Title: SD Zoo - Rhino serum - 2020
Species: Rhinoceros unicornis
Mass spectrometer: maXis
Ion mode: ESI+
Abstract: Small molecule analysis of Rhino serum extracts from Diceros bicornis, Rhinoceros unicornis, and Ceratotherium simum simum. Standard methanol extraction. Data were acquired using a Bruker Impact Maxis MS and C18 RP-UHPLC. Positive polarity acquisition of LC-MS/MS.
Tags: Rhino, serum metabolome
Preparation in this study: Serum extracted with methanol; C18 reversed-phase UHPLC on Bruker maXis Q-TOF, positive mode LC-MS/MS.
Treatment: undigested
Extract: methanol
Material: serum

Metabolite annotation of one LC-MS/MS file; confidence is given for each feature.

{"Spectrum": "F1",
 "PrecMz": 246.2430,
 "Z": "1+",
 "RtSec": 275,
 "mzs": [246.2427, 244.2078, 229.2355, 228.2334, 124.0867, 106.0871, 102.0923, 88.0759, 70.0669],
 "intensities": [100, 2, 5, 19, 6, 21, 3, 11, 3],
 "ann": ["C14H32NO2+ (precursor)", "", "", "C14H30NO+ (H2O lost)", "", "", "", "", ""]}
ID: Composition C14H32NO2+; not identified further. Estimated probability 1.00.

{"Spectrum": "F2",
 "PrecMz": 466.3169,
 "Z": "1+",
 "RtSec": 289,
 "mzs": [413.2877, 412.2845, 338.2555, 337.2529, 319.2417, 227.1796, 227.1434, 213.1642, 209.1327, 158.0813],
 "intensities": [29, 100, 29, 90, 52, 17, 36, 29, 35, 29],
 "ann": ["", "C26H38NO3+ (3 H2O lost)", "", "C24H33O+", "C24H31+", "C17H23+", "C16H19O+", "C16H21+", "C16H17+", "C7H12NO3+ (*C(C)CCC(=O)NCC(=O)O)"]}
ID: glycocholic acid, C26H43NO6, [M+H]+, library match (level 2). SMILES CC(CCC(=O)NCC(=O)O)C1CCC2C3C(O)CC4CC(O)CCC4(C)C3CC(O)C12C

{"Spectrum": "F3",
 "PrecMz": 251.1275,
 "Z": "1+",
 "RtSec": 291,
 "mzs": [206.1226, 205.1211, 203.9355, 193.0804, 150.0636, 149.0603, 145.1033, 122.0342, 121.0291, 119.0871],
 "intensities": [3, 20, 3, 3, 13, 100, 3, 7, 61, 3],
 "ann": ["", "", "", "", "", "C9H9O2+", "", "", "C7H5O2+", ""]}
ID: Composition C14H19O4+; not identified further. This ion alone may not settle the call. Estimated probability 0.96.

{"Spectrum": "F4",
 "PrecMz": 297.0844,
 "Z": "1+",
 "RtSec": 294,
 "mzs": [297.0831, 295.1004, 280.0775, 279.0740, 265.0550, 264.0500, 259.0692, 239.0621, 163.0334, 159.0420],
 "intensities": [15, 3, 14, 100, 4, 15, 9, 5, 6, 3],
 "ann": ["C14H12F3N2O2+ (precursor)", "", "", "C14H10F3N2O+ (H2O lost)", "", "C13H7F3N2O+•", "", "C11H9F2N2O2+ (C3H3F lost)", "", ""]}
ID: Neutral formula C14H11F3N2O2 ([M+H]+); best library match Flunixin, SMILES Cc1c(Nc2ncccc2C(=O)O)cccc1C(F)(F)F.

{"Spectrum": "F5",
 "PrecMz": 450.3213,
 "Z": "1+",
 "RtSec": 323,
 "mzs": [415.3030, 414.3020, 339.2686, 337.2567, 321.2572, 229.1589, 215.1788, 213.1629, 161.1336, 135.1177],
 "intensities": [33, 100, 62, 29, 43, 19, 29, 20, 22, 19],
 "ann": ["", "C26H40NO3+ (2 H2O lost)", "C24H35O+", "", "C24H33+", "C16H21O+", "C16H23+", "", "C12H17+", "C10H15+"]}
ID: Formula C26H43NO5, ion [M+H]+. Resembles glycodeoxycholic acid (CC(CCC(=O)NCC(=O)O)C1CCC2C3CCC4CC(O)CCC4(C)C3CC(O)C12C) but not peak for peak; possibly an isomer.

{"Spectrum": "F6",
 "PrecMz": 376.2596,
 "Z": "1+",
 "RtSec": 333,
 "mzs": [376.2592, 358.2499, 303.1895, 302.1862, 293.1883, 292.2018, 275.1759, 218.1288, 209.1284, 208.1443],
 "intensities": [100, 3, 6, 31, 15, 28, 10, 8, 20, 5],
 "ann": ["C21H34N3O3+ (precursor)", "C21H32N3O2+ (H2O lost)", "", "C17H24N3O2+ (C4H10O lost)", "C19H23N3+•", "C16H26N3O2+ (C5H8O lost)", "C16H23N2O2+", "C12H16N3O+", "C11H17N2O2+", "C11H18N3O+"]}
ID: Composition C21H34N3O3+; not identified further. Estimated probability 0.94.

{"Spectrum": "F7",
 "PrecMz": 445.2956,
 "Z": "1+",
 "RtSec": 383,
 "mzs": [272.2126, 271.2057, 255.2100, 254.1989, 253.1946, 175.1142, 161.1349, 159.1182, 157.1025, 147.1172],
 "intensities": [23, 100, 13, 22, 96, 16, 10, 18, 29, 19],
 "ann": ["", "C19H27O+", "C19H27+", "", "C19H25+", "", "", "", "C12H13+", "C11H15+"]}
ID: C27H41O5+; most likely C27H40O5 as [M+H]+. No structure assigned. Likely class: Steroids and steroid derivatives. Estimated probability 0.95.

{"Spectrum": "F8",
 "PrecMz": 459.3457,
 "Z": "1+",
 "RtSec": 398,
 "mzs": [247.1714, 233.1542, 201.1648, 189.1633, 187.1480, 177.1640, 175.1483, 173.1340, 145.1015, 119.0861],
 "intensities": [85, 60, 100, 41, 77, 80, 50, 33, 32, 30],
 "ann": ["", "C15H21O2+", "C15H21+", "C14H21+", "C14H19+", "C13H21+", "C13H19+", "", "C11H13+", "C9H11+"]}
ID: C29H47O4+; most likely C29H46O4 as [M+H]+. No structure assigned. Estimated probability 0.97.

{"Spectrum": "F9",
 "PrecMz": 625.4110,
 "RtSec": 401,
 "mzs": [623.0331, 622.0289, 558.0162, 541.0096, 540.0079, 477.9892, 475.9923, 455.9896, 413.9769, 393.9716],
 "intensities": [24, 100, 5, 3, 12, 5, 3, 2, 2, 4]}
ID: No confident match or formula.

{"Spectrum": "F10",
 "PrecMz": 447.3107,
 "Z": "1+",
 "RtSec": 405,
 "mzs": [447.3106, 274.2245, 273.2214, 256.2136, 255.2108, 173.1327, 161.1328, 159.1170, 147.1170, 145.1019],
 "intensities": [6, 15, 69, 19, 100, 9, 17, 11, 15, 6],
 "ann": ["C27H43O5+ (precursor)", "", "C19H29O+", "", "C19H27+", "C13H17+", "C12H17+", "C12H15+", "C11H15+", "C11H13+"]}
ID: Composition C27H43O5+; not identified further. Estimated probability 1.00.

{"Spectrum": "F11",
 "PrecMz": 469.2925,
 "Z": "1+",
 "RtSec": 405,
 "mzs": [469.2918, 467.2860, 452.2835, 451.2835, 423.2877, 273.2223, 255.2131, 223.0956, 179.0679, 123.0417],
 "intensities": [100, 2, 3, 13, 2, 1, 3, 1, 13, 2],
 "ann": ["", "", "", "C27H40NaO4+ (H2O lost)", "C26H40NaO3+ (CH2O2 lost)", "C19H29O+", "", "C10H16NaO4+", "C8H12NaO3+", ""]}
ID: C27H42NaO5+; most likely C27H42O5 as [M+Na]+. No structure assigned. Estimated probability 0.92.

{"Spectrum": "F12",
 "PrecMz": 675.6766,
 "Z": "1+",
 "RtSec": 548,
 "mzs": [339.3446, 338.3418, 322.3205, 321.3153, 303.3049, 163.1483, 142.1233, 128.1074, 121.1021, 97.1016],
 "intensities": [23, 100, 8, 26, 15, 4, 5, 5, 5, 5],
 "ann": ["", "C22H44NO+", "", "C22H41O+", "C22H39+", "C12H19+", "C8H16NO+", "C7H14NO+", "C9H13+", "C7H13+"]}
ID: Composition C44H87N2O2+; not identified further. Likely class: Fatty Acyls. Estimated probability 1.00.

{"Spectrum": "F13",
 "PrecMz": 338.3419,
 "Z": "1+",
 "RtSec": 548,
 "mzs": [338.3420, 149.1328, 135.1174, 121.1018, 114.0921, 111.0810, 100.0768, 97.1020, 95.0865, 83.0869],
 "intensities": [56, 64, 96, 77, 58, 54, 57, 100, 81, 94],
 "ann": ["C22H44NO+ (precursor)", "C11H17+", "C10H15+", "C9H13+", "C6H12NO+", "C7H11O+", "C5H10NO+", "C7H13+", "C7H11+", ""]}
ID: Composition C22H44NO+; not identified further. Likely class: Fatty Acyls. Estimated probability 1.00.

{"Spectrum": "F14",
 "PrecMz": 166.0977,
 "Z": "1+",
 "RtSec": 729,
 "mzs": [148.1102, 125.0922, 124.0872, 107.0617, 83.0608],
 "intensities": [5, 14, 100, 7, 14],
 "ann": ["", "", "C6H10N3+ (C2H2O lost)", "", "C4H7N2+ (C4H5NO lost)"]}
ID: C8H12N3O+; most likely C8H11N3O as [M+H]+. No structure assigned. Estimated probability 0.91.
Ranked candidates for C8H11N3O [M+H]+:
- CC(=O)Nc1nc(N)ccc1C (in silico), p=9%
- CC(=O)Nc1cc(C)cc(N)n1 (in silico), p=5%
- CC(=O)Nc1ccc(C)c(N)n1 (in silico), p=4%
- something else, p=82%
